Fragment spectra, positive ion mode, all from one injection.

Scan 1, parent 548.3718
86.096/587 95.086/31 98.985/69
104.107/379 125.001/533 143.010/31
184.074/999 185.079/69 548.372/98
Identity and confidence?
[M+H]+ of LPC 20:2, C28H54NO7P (rule-based lipid annotation). Elutes at 188 s.
Fragment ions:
- 86.096 C5H12N+
- 98.985 H4O4P+
- 104.107 C5H14NO+
- 548.372 precursor

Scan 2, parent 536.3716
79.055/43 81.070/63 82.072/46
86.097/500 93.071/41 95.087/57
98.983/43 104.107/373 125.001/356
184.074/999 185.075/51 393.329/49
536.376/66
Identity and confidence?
lysophosphatidylcholine; LPC 19:1; C27H54NO7P; [M+H]+. Elutes at 191 s.
Fragment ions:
- 79.055 C6H7+
- 81.070 C6H9+
- 86.097 C5H12N+
- 93.071 C7H9+
- 95.087 C7H11+
- 98.983 H4O4P+
- 104.107 C5H14NO+
- 536.376 precursor

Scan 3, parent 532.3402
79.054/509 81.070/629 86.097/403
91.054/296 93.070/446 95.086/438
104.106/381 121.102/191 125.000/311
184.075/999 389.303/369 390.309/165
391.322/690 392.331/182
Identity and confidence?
Composition C27H51NO7P+; not identified further. Likely class: Glycerophospholipids. Estimated probability 0.99. Elutes at 193 s.
Fragment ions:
- 79.054 C6H7+
- 81.070 C6H9+
- 86.097 C5H12N+
- 91.054 C7H7+
- 93.070 C7H9+
- 95.086 C7H11+
- 104.106 C5H14NO+
- 121.102 C9H13+
- 389.303 C25H41O3+ loss of C2H10NO4P
- 391.322 C25H43O3+ loss of C2H8NO4P
- 392.331 C21H47NO3P+ loss of C6H4O4

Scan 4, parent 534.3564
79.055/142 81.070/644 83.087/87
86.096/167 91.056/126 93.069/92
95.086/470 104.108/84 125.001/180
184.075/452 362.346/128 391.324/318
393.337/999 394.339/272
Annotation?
Composition C27H53NO7P+; not identified further. Estimated probability 1.00. Elutes at 196 s.
Fragment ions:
- 79.055 C6H7+
- 81.070 C6H9+
- 83.087 C6H11+
- 86.096 C5H12N+
- 91.056 C7H7+
- 93.069 C7H9+
- 95.086 C7H11+
- 104.108 C5H14NO+
- 362.346 C24H44NO+ loss of C3H9O6P
- 391.324 C25H43O3+ loss of C2H10NO4P
- 393.337 C25H45O3+ loss of C2H8NO4P

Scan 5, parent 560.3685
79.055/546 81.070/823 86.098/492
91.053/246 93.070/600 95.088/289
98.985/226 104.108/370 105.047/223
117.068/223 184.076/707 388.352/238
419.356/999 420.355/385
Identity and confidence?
Composition C29H55NO7P+; not identified further. Likely class: Glycerophospholipids. Estimated probability 0.99. Elutes at 202 s.
Fragment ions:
- 79.055 C6H7+
- 81.070 C6H9+
- 86.098 C5H12N+
- 91.053 C7H7+
- 93.070 C7H9+
- 98.985 H4O4P+
- 104.108 C5H14NO+
- 419.356 C27H47O3+ loss of C2H8NO4P

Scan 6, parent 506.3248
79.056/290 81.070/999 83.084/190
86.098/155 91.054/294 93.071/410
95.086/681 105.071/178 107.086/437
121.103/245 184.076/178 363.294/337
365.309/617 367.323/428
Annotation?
The ion is best explained as C25H49NO7P+. Elutes at 208 s.
Fragment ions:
- 79.056 C6H7+
- 81.070 C6H9+
- 83.084 C6H11+
- 86.098 C5H12N+
- 91.054 C7H7+
- 93.071 C7H9+
- 95.086 C7H11+
- 105.071 C8H9+
- 107.086 C8H11+
- 121.103 C9H13+
- 363.294 C23H39O3+ loss of C2H10NO4P
- 365.309 C23H41O3+ loss of C2H8NO4P
- 367.323 C23H43O3+ loss of C2H6NO4P

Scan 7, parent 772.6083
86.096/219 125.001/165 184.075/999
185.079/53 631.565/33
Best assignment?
No confident match or formula. Elutes at 251 s.

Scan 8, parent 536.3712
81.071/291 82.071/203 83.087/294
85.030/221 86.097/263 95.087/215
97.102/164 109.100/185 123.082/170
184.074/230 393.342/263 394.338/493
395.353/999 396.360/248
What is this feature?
Tentative composition C27H55NO7P+. Estimated probability 0.59. Elutes at 260 s.
Fragment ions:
- 81.071 C6H9+
- 83.087 C6H11+
- 86.097 C5H12N+
- 95.087 C7H11+
- 97.102 C7H13+
- 109.100 C8H13+
- 123.082 C8H11O+
- 395.353 C25H47O3+ loss of C2H8NO4P

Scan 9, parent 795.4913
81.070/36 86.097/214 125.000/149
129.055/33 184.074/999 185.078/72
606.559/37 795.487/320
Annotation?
Unassigned. Elutes at 265 s.

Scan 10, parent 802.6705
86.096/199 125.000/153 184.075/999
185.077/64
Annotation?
ether phosphatidylcholine; PC O-38:1; C46H92NO7P; [M+H]+. Elutes at 273 s.
Fragment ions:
- 86.096 C5H12N+

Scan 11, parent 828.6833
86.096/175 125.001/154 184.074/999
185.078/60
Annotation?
ether phosphatidylcholine; PC O-40:2; C48H94NO7P; [M+H]+. Elutes at 274 s.
Fragment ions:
- 86.096 C5H12N+

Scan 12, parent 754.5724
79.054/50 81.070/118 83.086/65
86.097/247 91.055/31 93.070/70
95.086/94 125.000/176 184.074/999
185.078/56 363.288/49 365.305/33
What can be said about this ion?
Composition C43H81NO7P+; not identified further. Likely class: Glycerophospholipids. Estimated probability 0.99. Elutes at 276 s.
Fragment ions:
- 79.054 C6H7+
- 81.070 C6H9+
- 83.086 C6H11+
- 86.097 C5H12N+
- 93.070 C7H9+
- 95.086 C7H11+
- 363.288 C23H39O3+

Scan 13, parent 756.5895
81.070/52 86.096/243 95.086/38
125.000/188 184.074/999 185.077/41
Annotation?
Composition C43H83NO7P+; not identified further. Likely class: Glycerophospholipids. Estimated probability 0.99. Elutes at 285 s.
Fragment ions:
- 81.070 C6H9+
- 86.096 C5H12N+

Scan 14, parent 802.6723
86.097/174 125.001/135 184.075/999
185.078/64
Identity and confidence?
ether phosphatidylcholine; PC O-38:1; C46H92NO7P; [M+H]+. Elutes at 304 s.
Fragment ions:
- 86.097 C5H12N+

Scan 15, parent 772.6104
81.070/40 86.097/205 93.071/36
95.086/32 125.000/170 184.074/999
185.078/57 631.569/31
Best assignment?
[M+H]+ of PC O-36:2, C44H86NO7P. Estimated probability 0.95. Elutes at 321 s.
Fragment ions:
- 81.070 C6H9+
- 86.097 C5H12N+

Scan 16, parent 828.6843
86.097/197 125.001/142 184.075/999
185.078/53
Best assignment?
[M+H]+ of PC O-40:2, C48H94NO7P (rule-based lipid annotation). Elutes at 343 s.
Fragment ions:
- 86.097 C5H12N+

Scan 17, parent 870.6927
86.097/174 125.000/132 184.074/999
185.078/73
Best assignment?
Fragments are those of a phosphatidylcholine. Mass fits PC 42:2, C50H96NO8P, as [M+H]+. Only the total of carbons and double bonds is known. Elutes at 351 s.
Fragment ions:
- 86.097 C5H12N+

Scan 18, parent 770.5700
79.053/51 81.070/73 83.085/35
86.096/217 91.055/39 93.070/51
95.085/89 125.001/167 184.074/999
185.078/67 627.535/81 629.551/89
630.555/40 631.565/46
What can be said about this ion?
Composition C43H81NO8P+; not identified further. Estimated probability 0.99. Elutes at 352 s.
Fragment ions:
- 79.053 C6H7+
- 81.070 C6H9+
- 86.096 C5H12N+
- 93.070 C7H9+
- 95.085 C7H11+
- 629.551 C41H73O4+ loss of C2H8NO4P

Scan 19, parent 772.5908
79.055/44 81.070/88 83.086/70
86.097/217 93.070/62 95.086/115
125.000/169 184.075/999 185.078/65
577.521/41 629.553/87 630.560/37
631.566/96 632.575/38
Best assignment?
Composition C43H83NO8P+; not identified further. Estimated probability 0.99. Elutes at 369 s.
Fragment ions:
- 79.055 C6H7+
- 81.070 C6H9+
- 83.086 C6H11+
- 86.097 C5H12N+
- 93.070 C7H9+
- 95.086 C7H11+
- 577.521 C37H69O4+ loss of C6H14NO4P
- 629.553 C41H73O4+ loss of C2H10NO4P
- 631.566 C41H75O4+ loss of C2H8NO4P

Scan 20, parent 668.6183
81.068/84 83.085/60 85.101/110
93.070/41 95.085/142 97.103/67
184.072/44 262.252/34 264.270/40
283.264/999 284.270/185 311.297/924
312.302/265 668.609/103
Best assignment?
Tentative composition C41H82NO5+. Elutes at 379 s.
Fragment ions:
- 81.068 C6H9+
- 83.085 C6H11+
- 85.101 C6H13+
- 93.070 C7H9+
- 95.085 C7H11+
- 97.103 C7H13+
- 283.264 C18H35O2+
- 311.297 C20H39O2+

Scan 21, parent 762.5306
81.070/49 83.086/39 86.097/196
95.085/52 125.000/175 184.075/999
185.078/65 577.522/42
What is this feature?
Likely formula C40H76NO10P ([M+H]+, ion C40H77NO10P+). Estimated probability 0.97. Elutes at 381 s.
Fragment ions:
- 81.070 C6H9+
- 86.097 C5H12N+
- 95.085 C7H11+
- 577.522 C37H69O4+ loss of C3H8NO6P

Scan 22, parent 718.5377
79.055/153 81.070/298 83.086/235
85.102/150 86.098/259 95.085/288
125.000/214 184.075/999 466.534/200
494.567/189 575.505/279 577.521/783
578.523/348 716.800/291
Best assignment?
Composition C39H77NO8P+; not identified further. Estimated probability 0.98. Elutes at 385 s.
Fragment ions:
- 79.055 C6H7+
- 81.070 C6H9+
- 83.086 C6H11+
- 85.102 C6H13+
- 86.098 C5H12N+
- 95.085 C7H11+
- 466.534 C32H68N+
- 494.567 C34H72N+
- 575.505 C37H67O4+ loss of C2H10NO4P
- 577.521 C37H69O4+ loss of C2H8NO4P

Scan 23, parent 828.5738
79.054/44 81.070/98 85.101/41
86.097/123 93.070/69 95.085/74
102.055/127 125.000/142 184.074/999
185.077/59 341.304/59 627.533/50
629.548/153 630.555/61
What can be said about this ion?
Composition C43H84NNaO10P+; not identified further. Another ion of the same compound would help confirm this. Estimated probability 0.90. Elutes at 402 s.
Fragment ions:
- 79.054 C6H7+
- 81.070 C6H9+
- 85.101 C6H13+
- 86.097 C5H12N+
- 93.070 C7H9+
- 95.085 C7H11+
- 102.055 C4H8NO2+
- 341.304 C21H41O3+

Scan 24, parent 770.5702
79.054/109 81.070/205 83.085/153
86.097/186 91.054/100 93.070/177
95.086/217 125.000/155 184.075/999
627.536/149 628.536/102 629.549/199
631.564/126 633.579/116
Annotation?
Composition C43H81NO8P+; not identified further. Estimated probability 0.94. Elutes at 408 s.
Fragment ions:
- 79.054 C6H7+
- 81.070 C6H9+
- 83.085 C6H11+
- 86.097 C5H12N+
- 91.054 C7H7+
- 93.070 C7H9+
- 95.086 C7H11+
- 627.536 C41H71O4+ loss of C2H10NO4P
- 629.549 C41H73O4+ loss of C2H8NO4P

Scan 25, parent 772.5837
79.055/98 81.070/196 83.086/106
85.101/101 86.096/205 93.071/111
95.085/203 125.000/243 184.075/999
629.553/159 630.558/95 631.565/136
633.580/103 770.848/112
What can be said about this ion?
Tentative composition C43H83NO8P+. Estimated probability 0.89. Elutes at 410 s.
Fragment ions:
- 79.055 C6H7+
- 81.070 C6H9+
- 83.086 C6H11+
- 85.101 C6H13+
- 86.096 C5H12N+
- 93.071 C7H9+
- 95.085 C7H11+
- 629.553 C41H73O4+ loss of C2H10NO4P
- 630.558 C37H77NO4P+ loss of C6H6O4
- 631.565 C41H75O4+ loss of C2H8NO4P

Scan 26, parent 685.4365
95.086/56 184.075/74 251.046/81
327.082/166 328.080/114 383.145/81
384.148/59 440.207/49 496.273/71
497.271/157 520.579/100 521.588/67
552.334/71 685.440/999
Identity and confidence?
No confident match or formula. Elutes at 418 s.

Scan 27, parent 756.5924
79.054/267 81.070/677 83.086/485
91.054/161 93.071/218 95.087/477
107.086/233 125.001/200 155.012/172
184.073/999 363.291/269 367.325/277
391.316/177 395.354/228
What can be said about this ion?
Composition C43H83NO7P+; not identified further. Likely class: Glycerophospholipids. Estimated probability 0.96. Elutes at 444 s.
Fragment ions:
- 79.054 C6H7+
- 81.070 C6H9+
- 83.086 C6H11+
- 91.054 C7H7+
- 93.071 C7H9+
- 95.087 C7H11+
- 107.086 C8H11+
- 363.291 C23H39O3+
- 395.354 C25H47O3+

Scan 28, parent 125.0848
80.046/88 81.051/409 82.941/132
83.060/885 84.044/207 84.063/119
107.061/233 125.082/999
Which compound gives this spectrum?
Unknown. Elutes at 453 s.

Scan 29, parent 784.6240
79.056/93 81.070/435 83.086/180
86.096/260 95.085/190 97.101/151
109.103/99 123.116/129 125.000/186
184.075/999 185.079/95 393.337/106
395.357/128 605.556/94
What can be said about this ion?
Tentative composition C45H87NO7P+. Estimated probability 0.79. Elutes at 517 s.
Fragment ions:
- 81.070 C6H9+
- 83.086 C6H11+
- 86.096 C5H12N+
- 95.085 C7H11+
- 97.101 C7H13+
- 109.103 C8H13+
- 123.116 C9H15+
- 393.337 C25H45O3+
- 605.556 C39H73O4+ loss of C6H14NO3P

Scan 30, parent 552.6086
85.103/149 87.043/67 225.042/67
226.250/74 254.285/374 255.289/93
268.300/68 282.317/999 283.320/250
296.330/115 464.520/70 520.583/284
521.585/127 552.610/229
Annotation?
Composition C37H78NO+; not identified further. Estimated probability 0.96. Elutes at 518 s.
Fragment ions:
- 85.103 C6H13+
- 254.285 C17H36N+
- 268.300 C18H38N+
- 282.317 C19H40N+
- 296.330 C20H42N+
- 464.520 C32H66N+ loss of C5H12O
- 520.583 C36H74N+ loss of CH4O

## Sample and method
The study covers: Mus musculus, Trypanosoma cruzi
MS platform: maXis
Project: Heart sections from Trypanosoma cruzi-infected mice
